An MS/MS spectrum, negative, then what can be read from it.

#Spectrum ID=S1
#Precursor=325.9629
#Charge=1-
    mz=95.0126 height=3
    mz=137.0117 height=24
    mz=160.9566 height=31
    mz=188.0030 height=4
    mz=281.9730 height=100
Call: [M-H]- of C13H7Cl2NO5: Bifenox acid, O=C(O)c1cc(Oc2ccc(Cl)cc2Cl)ccc1[N+](=O)[O-], or an isomer much like it. Class: Benzene and substituted derivatives.
Structure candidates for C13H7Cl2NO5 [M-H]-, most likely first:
- Bifenox acid, O=C(O)c1cc(Oc2ccc(Cl)cc2Cl)ccc1[N+](=O)[O-], p=0.33
- none of these, p=0.67
Annotated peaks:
- 281.9730: C12H6Cl2NO3- loss of CO2
